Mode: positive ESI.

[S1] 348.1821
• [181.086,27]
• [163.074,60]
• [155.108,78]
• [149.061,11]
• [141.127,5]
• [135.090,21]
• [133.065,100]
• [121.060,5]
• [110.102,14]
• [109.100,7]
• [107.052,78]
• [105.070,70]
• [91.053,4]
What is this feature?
Fragment formulas: 181.086 C10H13O3+, 155.108 C9H15O2+, 149.061 C9H9O2+, 141.127 C9H17O+, 133.065 C9H9O+, 105.070 C8H9+. Composition C19H26NO5+; not identified further. (p = 1.00). tR 5.6 min.

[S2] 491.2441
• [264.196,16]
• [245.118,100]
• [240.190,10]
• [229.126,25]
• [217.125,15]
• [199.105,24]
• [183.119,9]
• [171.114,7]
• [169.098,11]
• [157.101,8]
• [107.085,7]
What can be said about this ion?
No annotation. tR 5.3 min.

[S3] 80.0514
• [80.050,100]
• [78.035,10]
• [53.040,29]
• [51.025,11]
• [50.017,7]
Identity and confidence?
Composition C5H6N+; not identified further. (p = 0.91). tR 5.6 min.

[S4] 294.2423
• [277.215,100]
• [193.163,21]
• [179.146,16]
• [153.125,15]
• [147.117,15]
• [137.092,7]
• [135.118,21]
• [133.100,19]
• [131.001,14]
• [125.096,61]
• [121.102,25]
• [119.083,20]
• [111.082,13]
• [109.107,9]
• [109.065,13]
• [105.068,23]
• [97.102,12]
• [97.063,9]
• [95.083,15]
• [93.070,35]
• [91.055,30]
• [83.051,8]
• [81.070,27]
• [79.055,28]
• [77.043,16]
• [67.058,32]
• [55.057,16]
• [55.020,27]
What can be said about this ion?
Peaks explained: 277.215 C18H29O2+, 125.096 C8H13O+, 93.070 C7H9+. Composition C18H32NO2+; not identified further. (p = 0.99). tR 5.6 min.

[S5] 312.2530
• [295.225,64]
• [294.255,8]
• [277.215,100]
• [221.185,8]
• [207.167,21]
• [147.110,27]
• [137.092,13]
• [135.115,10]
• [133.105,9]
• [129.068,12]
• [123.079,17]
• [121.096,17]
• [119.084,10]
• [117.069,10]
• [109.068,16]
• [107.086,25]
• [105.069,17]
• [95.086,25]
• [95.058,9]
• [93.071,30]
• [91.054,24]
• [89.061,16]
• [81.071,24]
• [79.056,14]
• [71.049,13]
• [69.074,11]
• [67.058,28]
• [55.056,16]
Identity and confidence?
Main product ions: 295.225 C18H31O3+, 277.215 C18H29O2+, 93.071 C7H9+. Composition C18H34NO3+; not identified further. (p = 1.00). tR 5.4 min.

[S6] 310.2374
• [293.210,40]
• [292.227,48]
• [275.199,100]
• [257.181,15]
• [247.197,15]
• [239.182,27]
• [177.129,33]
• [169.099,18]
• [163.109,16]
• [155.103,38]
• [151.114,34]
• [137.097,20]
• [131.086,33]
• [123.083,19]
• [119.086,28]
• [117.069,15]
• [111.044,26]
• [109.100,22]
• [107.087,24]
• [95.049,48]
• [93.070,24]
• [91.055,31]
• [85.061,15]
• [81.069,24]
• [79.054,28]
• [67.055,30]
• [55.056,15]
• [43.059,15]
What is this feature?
Fragments: 293.210 C18H29O3+, 292.227 C18H30NO2+, 275.199 C18H27O2+, 95.049 C6H7O+. Composition C18H32NO3+; not identified further. (p = 1.00). tR 5.6 min.

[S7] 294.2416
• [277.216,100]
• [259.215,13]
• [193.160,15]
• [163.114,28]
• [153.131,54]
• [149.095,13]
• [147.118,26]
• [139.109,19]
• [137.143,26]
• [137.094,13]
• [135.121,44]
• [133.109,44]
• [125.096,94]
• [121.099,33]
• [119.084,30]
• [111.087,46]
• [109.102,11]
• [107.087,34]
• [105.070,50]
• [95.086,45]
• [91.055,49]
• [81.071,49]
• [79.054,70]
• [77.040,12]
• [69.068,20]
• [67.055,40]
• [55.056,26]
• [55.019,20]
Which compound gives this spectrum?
Assigned ions: 277.216 C18H29O2+, 125.096 C8H13O+. Composition C18H32NO2+; not identified further. (p = 0.92). tR 5.7 min.

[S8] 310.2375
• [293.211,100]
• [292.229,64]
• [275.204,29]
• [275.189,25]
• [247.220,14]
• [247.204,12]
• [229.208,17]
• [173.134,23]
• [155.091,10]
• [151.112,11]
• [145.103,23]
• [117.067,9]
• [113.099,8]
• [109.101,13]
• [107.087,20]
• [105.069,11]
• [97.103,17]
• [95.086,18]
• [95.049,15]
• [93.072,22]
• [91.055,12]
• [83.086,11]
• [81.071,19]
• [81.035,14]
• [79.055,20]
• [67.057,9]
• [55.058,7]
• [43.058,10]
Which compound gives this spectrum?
Fragments: 293.211 C18H29O3+, 292.229 C18H30NO2+, 107.087 C8H11+, 79.055 C6H7+. Composition C18H32NO3+; not identified further. (p = 0.97). tR 5.7 min.

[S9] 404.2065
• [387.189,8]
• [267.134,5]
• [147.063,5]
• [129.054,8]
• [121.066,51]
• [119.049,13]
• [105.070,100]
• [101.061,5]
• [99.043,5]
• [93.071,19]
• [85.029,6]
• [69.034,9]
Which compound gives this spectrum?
Fragment formulas: 121.066 C8H9O+, 119.049 C8H7O+, 105.070 C8H9+, 93.071 C7H9+. Composition C22H30NO6+; not identified further. (p = 1.00). tR 5.7 min.

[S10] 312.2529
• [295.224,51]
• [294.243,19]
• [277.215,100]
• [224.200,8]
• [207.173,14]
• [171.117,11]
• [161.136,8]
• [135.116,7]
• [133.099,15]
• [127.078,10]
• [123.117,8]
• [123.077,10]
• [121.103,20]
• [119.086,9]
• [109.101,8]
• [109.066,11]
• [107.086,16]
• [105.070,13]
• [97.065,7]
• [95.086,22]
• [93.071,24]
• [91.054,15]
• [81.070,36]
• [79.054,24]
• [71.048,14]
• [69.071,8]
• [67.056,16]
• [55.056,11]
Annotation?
Main product ions: 277.215 C18H29O2+, 81.070 C6H9+. Composition C18H34NO3+; not identified further. (p = 1.00). tR 5.4 min.

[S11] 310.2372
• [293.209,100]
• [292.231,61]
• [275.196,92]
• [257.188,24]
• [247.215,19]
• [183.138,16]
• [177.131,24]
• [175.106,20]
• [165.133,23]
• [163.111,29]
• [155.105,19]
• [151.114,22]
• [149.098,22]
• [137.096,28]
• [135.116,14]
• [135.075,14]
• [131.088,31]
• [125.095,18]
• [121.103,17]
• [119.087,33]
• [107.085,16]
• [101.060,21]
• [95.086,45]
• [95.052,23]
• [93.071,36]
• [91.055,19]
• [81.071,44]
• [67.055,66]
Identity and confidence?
Assigned ions: 293.209 C18H29O3+, 163.111 C11H15O+, 137.096 C9H13O+, 95.086 C7H11+, 93.071 C7H9+, 67.055 C5H7+. Composition C18H32NO3+; not identified further. (p = 0.99). tR 5.6 min.

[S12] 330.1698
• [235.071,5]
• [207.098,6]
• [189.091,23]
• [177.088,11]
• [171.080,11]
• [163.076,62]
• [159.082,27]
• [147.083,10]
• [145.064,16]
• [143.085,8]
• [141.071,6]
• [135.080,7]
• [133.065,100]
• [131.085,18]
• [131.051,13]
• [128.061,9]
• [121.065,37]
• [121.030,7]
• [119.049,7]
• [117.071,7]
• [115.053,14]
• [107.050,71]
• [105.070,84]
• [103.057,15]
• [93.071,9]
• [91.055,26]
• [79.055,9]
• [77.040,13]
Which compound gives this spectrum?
Assigned ions: 189.091 C12H13O2+, 163.076 C10H11O2+, 133.065 C9H9O+, 121.065 C8H9O+, 107.050 C7H7O+, 91.055 C7H7+. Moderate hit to 2,2`-{Methylenebis[(4,1-phenylene)oxymethylene]}bis(oxirane), c1cc(OCC2CO2)ccc1Cc1ccc(OCC2CO2)cc1; C19H20O4 as [M+NH4]+. The formula is firmer than the structure. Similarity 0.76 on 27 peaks. tR 5.7 min.

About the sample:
Source given for the study: unidentified soil organisms
MS platform: TripleTOF 5600
Study design: Untargeted metabolomics of soil samples was used to study how soil metabolites change under different nitrogen deposition conditions.
Sample: method: positive mode, TripleTOF 5600; material: soil
Dataset: Nitrogen deposition soil samples
Keywords: untargeted soil metabolomics
